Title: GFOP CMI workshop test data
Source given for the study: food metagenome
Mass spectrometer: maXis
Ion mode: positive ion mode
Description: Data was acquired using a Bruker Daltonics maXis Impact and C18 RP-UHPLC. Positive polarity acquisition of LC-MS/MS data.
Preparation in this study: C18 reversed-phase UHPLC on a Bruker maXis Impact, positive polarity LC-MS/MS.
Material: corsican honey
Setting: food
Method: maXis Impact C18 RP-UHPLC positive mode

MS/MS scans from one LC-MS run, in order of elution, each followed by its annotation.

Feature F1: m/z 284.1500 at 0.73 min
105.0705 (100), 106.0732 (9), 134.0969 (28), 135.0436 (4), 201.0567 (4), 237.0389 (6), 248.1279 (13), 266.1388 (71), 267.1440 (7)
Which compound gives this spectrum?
C14H22NO5+; most likely C14H21NO5 as [M+H]+. No structure assigned. Estimated probability 0.96.
Peak formulas, by exact mass: 105.0705 C8H9+; 134.0969 C9H12N+; 266.1388 C14H20NO4+
Possible structures for C14H21NO5 [M+H]+ (probability): 3,4,5,6-tetrahydroxy-2-(2-phenylethylamino)hexanal, O=CC(NCCc1ccccc1)C(O)C(O)C(O)CO 14%; OCC1OC(O)(CNCCc2ccccc2)C(O)C1O (in silico) 5%; OC1COC(O)(CNCCc2ccccc2)C(O)C1O (in silico) 5%; OCC1(O)OC(CNCCc2ccccc2)C(O)C1O 3%; something else 73%

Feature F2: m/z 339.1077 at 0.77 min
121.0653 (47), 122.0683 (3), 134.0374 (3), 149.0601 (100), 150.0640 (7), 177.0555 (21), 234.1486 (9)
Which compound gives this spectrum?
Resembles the [M+H-H2O]+ spectrum of Glucopyranose, 1-O-[(2E)-3-(2-hydroxyphenyl)-1-oxo-2-propen-1-yl]- (O=C(C=Cc1ccccc1O)OC1OC(CO)C(O)C(O)C1O, m/z 309.0969); the precursor differs by +CH2O. That gives C16H19O8+. The scaffold is a hypothesis.
Peak formulas, by exact mass: 121.0653 C8H9O+; 149.0601 C9H9O2+; 177.0555 C10H9O3+

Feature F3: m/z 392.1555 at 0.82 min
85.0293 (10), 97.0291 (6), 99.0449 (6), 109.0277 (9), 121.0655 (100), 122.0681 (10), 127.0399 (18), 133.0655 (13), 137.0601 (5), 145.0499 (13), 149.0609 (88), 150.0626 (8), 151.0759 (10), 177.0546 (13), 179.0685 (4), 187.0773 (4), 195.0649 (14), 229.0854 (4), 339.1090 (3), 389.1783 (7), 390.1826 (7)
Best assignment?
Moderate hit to Geniposidic acid, C1=C(CO)C2C(OC3OC(CO)C(O)C(O)C3O)OC=C(C(=O)O)C2C1; C16H22O10 as [M+NH4]+. The formula is firmer than the structure. (Prenol lipids).
Peak formulas, by exact mass: 85.0293 C4H5O2+; 121.0655 C8H9O+; 149.0609 C9H9O2+; 177.0546 C10H9O3+

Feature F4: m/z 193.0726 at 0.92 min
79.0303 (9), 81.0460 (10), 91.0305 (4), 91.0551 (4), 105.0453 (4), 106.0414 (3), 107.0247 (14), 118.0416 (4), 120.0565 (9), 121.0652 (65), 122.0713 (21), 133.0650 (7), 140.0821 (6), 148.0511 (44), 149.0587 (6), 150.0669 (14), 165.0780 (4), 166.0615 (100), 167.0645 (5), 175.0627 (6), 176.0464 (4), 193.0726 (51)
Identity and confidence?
The ion is C8H9N4O2+. Estimated probability 0.98.
Peak formulas, by exact mass: 79.0303 C4H3N2+; 81.0460 C4H5N2+; 105.0453 C6H5N2+; 107.0247 C5H3N2O+; 120.0565 C6H6N3+; 148.0511 C7H6N3O+; 150.0669 C7H8N3O+; 166.0615 C7H8N3O2+; 175.0627 C8H7N4O+; 176.0464 C8H6N3O2+; 193.0726 precursor

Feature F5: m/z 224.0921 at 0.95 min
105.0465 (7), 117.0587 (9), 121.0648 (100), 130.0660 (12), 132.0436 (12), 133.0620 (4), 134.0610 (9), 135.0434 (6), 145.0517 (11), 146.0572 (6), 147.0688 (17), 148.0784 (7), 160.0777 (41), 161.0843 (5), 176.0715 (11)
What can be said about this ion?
The ion is C11H14NO4+. Estimated probability 0.93.
Peak formulas, by exact mass: 121.0648 C8H9O+; 130.0660 C9H8N+; 134.0610 C8H8NO+; 147.0688 C9H9NO+•; 176.0715 C10H10NO2+

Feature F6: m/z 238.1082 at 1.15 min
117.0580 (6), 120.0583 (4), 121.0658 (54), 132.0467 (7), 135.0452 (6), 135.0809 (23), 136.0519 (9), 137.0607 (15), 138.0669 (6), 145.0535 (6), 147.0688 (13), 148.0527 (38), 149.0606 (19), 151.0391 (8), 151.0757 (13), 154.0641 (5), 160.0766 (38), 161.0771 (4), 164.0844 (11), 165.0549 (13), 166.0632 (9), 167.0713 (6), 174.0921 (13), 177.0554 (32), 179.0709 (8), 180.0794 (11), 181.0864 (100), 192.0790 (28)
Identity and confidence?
C12H16NO4+; most likely C12H15NO4 as [M+H]+. No structure assigned. Estimated probability 0.82.
Peak formulas, by exact mass: 121.0658 C8H9O+; 135.0452 C8H7O2+; 135.0809 C9H11O+; 137.0607 C8H9O2+; 147.0688 C9H9NO+•; 148.0527 C9H8O2+•; 149.0606 C9H9O2+; 151.0391 C8H7O3+; 151.0757 C9H11O2+; 160.0766 C10H10NO+; 164.0844 C10H12O2+•; 165.0549 C9H9O3+; 167.0713 C9H11O3+; 174.0921 C11H12NO+; 177.0554 C10H9O3+; 179.0709 C10H11O3+; 180.0794 C10H12O3+•; 181.0864 C10H13O3+; 192.0790 C11H12O3+•

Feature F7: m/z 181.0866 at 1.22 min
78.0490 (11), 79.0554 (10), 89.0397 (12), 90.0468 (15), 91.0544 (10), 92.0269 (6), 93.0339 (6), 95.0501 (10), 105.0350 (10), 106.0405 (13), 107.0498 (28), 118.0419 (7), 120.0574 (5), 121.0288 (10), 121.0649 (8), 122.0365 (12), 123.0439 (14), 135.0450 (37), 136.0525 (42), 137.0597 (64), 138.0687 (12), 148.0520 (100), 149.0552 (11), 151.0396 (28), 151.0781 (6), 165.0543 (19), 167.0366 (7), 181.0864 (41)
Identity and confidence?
The ion is C10H13O3+. Estimated probability 1.00.
Peak formulas, by exact mass: 79.0554 C6H7+; 89.0397 C7H5+; 90.0468 C7H6+•; 91.0544 C7H7+; 93.0339 C6H5O+; 95.0501 C6H7O+; 107.0498 C7H7O+; 121.0288 C7H5O2+; 121.0649 C8H9O+; 122.0365 C7H6O2+•; 123.0439 C7H7O2+; 135.0450 C8H7O2+; 136.0525 C8H8O2+•; 137.0597 C8H9O2+; 138.0687 C8H10O2+•; 148.0520 C9H8O2+•; 151.0396 C8H7O3+; 181.0864 precursor
Possible structures for C10H14O4 [M+H-H2O]+ (probability): 3,4,5-Trimethoxybenzyl alcohol, COc1cc(CO)cc(OC)c1OC 16%; something else 84%

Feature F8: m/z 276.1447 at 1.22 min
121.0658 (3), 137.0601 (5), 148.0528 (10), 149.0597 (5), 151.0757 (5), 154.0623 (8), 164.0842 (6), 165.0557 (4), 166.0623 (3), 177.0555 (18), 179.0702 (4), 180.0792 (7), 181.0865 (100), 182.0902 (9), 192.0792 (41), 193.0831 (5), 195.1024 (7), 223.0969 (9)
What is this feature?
C12H22NO6+; most likely C12H18O6 as [M+NH4]+. No structure assigned. Estimated probability 0.99.
Peak formulas, by exact mass: 137.0601 C8H9O2+; 148.0528 C9H8O2+•; 149.0597 C9H9O2+; 151.0757 C9H11O2+; 177.0555 C10H9O3+; 181.0865 C10H13O3+; 192.0792 C11H12O3+•; 195.1024 C11H15O3+; 223.0969 C12H15O4+
Possible structures for C12H18O6 [M+NH4]+ (probability): 1-(3,4,5-trimethoxyphenyl)propane-1,2,3-triol, COc1cc(C(O)C(O)CO)cc(OC)c1OC 35%; something else 65%

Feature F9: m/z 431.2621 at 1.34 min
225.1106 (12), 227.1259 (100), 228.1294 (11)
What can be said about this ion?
The ion is C20H40NaO8+. Estimated probability 0.91.
Peak formulas, by exact mass: 225.1106 C10H18NaO4+; 227.1259 C10H20NaO4+

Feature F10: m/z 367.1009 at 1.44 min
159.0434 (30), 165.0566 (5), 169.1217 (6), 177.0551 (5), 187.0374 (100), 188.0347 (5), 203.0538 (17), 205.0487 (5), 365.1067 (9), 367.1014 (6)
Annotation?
C15H20NaO9+; most likely C15H20O9 as [M+Na]+. No structure assigned. Estimated probability 0.98.
Peak formulas, by exact mass: 177.0551 C10H9O3+; 187.0374 C9H8NaO3+; 203.0538 C6H12NaO6+; 205.0487 C9H10NaO4+; 367.1014 precursor

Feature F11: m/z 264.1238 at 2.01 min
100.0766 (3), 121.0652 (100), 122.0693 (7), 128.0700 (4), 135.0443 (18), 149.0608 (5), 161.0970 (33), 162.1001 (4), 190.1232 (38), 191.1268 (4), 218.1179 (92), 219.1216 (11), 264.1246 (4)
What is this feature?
C14H18NO4+; most likely C14H17NO4 as [M+H]+. No structure assigned. Class: Organooxygen compounds. Estimated probability 0.99.
Peak formulas, by exact mass: 121.0652 C8H9O+; 135.0443 C8H7O2+; 149.0608 C9H9O2+; 161.0970 C11H13O+; 190.1232 C12H16NO+; 218.1179 C13H16NO2+; 264.1246 precursor
Possible structures for C14H17NO4 [M+H]+ (probability): COc1ccc(C(=O)CN2CCCC2C(=O)O)cc1 (in silico) 14%; COc1cccc(C(=O)CN2CCCC2C(=O)O)c1 (in silico) 4%; something else 82%

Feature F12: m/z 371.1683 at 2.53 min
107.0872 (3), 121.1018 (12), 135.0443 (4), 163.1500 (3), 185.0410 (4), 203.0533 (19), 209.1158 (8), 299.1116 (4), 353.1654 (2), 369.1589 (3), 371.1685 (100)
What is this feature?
C16H28NaO8+; most likely C16H28O8 as [M+Na]+. No structure assigned. Estimated probability 0.94.
Peak formulas, by exact mass: 121.1018 C9H13+; 135.0443 C8H7O2+; 203.0533 C6H12NaO6+; 209.1158 C10H18NaO3+; 299.1116 C12H20NaO7+; 371.1685 precursor
